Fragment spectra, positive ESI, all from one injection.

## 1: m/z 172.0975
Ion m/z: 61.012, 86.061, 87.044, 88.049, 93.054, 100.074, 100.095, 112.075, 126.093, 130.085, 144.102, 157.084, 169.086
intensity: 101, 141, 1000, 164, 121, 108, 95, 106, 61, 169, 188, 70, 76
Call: Ion formula probably C8H14NO3+. Retention time: 11.7 min.
Assigned peaks: 86.061 = C4H8NO+ loss of C4H6O2 | 87.044 = C4H7O2+ loss of C4H7NO | 93.054 = C3H9O3+ loss of C5H5N | 100.074 = C5H10NO+ loss of C3H4O2 | 112.075 = C6H10NO+ loss of C2H4O2 | 126.093 = C7H12NO+ loss of CH2O2 | 130.085 = C6H12NO2+ loss of C2H2O | 144.102 = C7H14NO2+ loss of CO

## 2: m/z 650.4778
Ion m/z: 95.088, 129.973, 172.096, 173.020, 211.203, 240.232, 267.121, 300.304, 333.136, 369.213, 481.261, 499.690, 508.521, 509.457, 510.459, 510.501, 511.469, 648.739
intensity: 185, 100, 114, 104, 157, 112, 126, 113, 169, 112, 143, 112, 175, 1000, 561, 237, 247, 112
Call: Fragments are those of a phosphatidylethanolamine. Mass fits PE 29:0, C34H68NO8P, as [M+H]+. Retention time: 8.7 min.
Assigned peaks: 172.096 = C8H14NO3+ | 173.020 = C3H10O6P+ | 211.203 = C14H27O+ | 240.232 = C15H30NO+ | 267.121 = C14H19O5+ | 509.457 = C32H61O4+

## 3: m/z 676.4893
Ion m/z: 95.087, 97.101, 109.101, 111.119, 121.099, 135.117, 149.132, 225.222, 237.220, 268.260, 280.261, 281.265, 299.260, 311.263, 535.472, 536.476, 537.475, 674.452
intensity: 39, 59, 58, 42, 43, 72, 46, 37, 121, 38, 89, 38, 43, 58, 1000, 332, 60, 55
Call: Lipid: PE 31:1 (C36H70NO8P, [M+H]+). Retention time: 9.3 min.
Assigned peaks: 97.101 = C7H13+ | 109.101 = C8H13+ | 135.117 = C10H15+ | 149.132 = C11H17+ | 237.220 = C16H29O+ | 280.261 = C18H34NO+ | 299.260 = C18H35O3+ | 535.472 = C34H63O4+

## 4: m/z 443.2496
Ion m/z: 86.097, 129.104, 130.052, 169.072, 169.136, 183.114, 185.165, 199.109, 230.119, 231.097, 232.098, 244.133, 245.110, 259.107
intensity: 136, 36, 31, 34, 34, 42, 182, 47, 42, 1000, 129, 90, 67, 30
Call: Ion C20H35N4O7+, likely [M+H]+ of C20H34N4O7; structure open. Retention time: 1.9 min.
Assigned peaks: 86.097 = C5H12N+ | 183.114 = C9H15N2O2+ | 185.165 = C10H21N2O+ | 199.109 = C9H15N2O3+ | 230.119 = C14H16NO2+ | 231.097 = C9H15N2O5+ | 245.110 = C5H17N4O7+

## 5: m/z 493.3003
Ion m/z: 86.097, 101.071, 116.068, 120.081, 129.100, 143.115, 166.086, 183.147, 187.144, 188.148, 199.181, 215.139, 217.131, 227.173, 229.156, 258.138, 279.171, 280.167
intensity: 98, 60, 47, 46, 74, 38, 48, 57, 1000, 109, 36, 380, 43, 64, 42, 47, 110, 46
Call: Ion C25H41N4O6+, likely [M+H]+ of C25H40N4O6; structure open. Retention time: 4.5 min.
Candidates for C25H40N4O6 [M+H]+, with the chance of each: CC(C)CC(NC(=O)C(CC(C)C)NC(=O)C(N)C(C)O)C(=O)NC(Cc1ccccc1)C(=O)O (in silico): 0.06 | CCC(C)C(NC(=O)C(N)C(C)O)C(=O)NC(CC(C)C)C(=O)NC(Cc1ccccc1)C(=O)O (in silico): 0.04 | not listed: 0.90
Assigned peaks: 86.097 = C5H12N+ | 101.071 = C4H9N2O+ | 120.081 = C8H10N+ | 166.086 = C9H12NO2+ | 183.147 = C10H19N2O+ | 187.144 = C9H19N2O2+ | 215.139 = C10H19N2O3+ | 227.173 = C12H23N2O2+ | 229.156 = C11H21N2O3+ | 279.171 = C15H23N2O3+ | 280.167 = C14H22N3O3+

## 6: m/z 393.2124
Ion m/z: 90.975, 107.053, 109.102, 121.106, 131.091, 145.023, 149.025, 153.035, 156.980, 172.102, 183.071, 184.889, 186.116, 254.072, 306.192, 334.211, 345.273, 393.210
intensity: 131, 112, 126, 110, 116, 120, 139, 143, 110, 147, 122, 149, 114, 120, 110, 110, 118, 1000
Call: Not annotated. Retention time: 8.6 min.

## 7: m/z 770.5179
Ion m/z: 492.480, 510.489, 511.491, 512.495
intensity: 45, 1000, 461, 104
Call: Ion C38H77NO12P+, likely [M+H]+ of C38H76NO12P; structure open. Retention time: 8.0 min.
Assigned peaks: 492.480 = C32H62NO2+ | 510.489 = C32H64NO3+

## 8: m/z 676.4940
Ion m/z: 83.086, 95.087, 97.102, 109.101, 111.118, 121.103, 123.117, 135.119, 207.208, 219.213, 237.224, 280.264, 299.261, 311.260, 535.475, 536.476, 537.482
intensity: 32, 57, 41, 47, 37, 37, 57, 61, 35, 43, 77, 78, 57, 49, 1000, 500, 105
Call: [M+H]+ of PE 31:1, C36H70NO8P (rule-based lipid annotation). Retention time: 8.7 min.
Assigned peaks: 95.087 = C7H11+ | 97.102 = C7H13+ | 109.101 = C8H13+ | 123.117 = C9H15+ | 135.119 = C10H15+ | 219.213 = C16H27+ | 237.224 = C16H29O+ | 280.264 = C18H34NO+ | 311.260 = C19H35O3+ | 535.475 = C34H63O4+

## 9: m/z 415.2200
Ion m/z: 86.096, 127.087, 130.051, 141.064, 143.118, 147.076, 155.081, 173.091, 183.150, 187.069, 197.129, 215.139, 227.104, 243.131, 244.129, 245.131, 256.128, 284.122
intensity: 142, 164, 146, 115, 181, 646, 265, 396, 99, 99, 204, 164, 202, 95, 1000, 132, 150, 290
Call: Ion C18H31N4O7+, likely [M+H]+ of C18H30N4O7; structure open. Retention time: 1.9 min.
Assigned peaks: 86.096 = C5H12N+ | 127.087 = C6H11N2O+ | 130.051 = C5H8NO3+ | 143.118 = C7H15N2O+ | 147.076 = C5H11N2O3+ | 155.081 = C7H11N2O2+ | 173.091 = C7H13N2O3+ | 183.150 = C10H19N2O+ | 197.129 = C10H17N2O2+ | 215.139 = C10H19N2O3+ | 227.104 = C10H15N2O4+ | 243.131 = C6H19N4O6+ | 244.129 = C10H18N3O4+ | 256.128 = C11H18N3O4+ | 284.122 = C12H18N3O5+

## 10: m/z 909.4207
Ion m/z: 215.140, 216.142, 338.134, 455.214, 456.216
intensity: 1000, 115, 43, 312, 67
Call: The ion is C40H61N8O16+. Retention time: 2.7 min.
Candidates for C20H30N4O8 [2M+H]+, with the chance of each: CC(C)C(NC(=O)C1CCCN1C(=O)C(CCC(=O)O)NC(=O)C1CCC(=O)N1)C(=O)O (in silico): 0.21 | not listed: 0.79
Assigned peaks: 215.140 = C10H19N2O3+

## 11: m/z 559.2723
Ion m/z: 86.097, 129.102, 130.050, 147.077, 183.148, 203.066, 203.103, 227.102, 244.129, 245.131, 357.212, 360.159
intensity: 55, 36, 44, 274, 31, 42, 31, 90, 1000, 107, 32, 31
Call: Ion C23H39N6O10+, likely [M+H]+ of C23H38N6O10; structure open. Retention time: 2.3 min.
Assigned peaks: 86.097 = C5H12N+ | 130.050 = C5H8NO3+ | 147.077 = C5H11N2O3+ | 244.129 = C10H18N3O4+

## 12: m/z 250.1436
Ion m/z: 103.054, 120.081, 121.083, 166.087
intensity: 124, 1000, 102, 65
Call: The ion is C14H20NO3+. Retention time: 4.5 min.
Assigned peaks: 103.054 = C8H7+ | 120.081 = C8H10N+ | 166.087 = C9H12NO2+ loss of C5H8O

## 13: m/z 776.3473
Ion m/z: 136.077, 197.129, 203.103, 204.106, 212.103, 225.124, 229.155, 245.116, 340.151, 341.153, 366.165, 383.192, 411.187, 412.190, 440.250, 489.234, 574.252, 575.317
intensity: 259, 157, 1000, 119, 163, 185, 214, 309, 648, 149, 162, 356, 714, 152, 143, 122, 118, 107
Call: Ion C35H50N7O13+, likely [M+H]+ of C35H49N7O13; structure open. Retention time: 3.4 min.
Candidates for C35H49N7O13 [M+H]+, with the chance of each: CC(C)CC(NC(=O)C1CCC(=O)N1)C(=O)NC(CC(=O)O)C(=O)NC(C)C(=O)NC(Cc1ccc(O)cc1)C(=O)N1CCCC1C(=O)NC(CO)C(=O)O (in silico): 0.10 | not listed: 0.90
Assigned peaks: 136.077 = C8H10NO+ | 197.129 = C10H17N2O2+ | 212.103 = C9H14N3O3+ | 225.124 = C11H17N2O3+ | 229.155 = C11H21N2O3+

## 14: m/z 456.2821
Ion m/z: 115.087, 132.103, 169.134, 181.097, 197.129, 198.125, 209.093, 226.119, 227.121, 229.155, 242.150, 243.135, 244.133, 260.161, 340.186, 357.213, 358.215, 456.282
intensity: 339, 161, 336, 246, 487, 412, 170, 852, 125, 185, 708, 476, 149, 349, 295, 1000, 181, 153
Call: Ion C21H38N5O6+, likely [M+H]+ of C21H37N5O6; structure open. Retention time: 3.1 min.
Candidates for C21H37N5O6 [M+H]+, with the chance of each: CC(C)CC(NC(=O)C(CCC(N)=O)NC(=O)C1CCCN1C(=O)C(N)C(C)C)C(=O)O (in silico): 0.15 | CCC(C)C(NC(=O)C(CCC(N)=O)NC(=O)C1CCCN1C(=O)C(N)C(C)C)C(=O)O (in silico): 0.05 | not listed: 0.80
Assigned peaks: 115.087 = C5H11N2O+ | 132.103 = C6H14NO2+ | 169.134 = C9H17N2O+ | 181.097 = C9H13N2O2+ | 197.129 = C10H17N2O2+ | 198.125 = C9H16N3O2+ | 209.093 = C10H13N2O3+ | 226.119 = C10H16N3O3+ | 229.155 = C11H21N2O3+ | 242.150 = C11H20N3O3+ | 243.135 = C11H19N2O4+ | 244.133 = C15H18NO2+ | 260.161 = C11H22N3O4+ | 340.186 = C16H26N3O5+ | 357.213 = C16H29N4O5+ loss of C5H9NO | 456.282 = C21H38N5O6+ (precursor)

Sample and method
Source given for the study: environmental samples
Mass spectrometer: maXis
Preparation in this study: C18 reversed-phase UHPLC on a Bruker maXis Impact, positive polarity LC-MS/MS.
Material: bacterial isolate
Setting: cave
Title: Cave Bacteria Metabolic Profiling
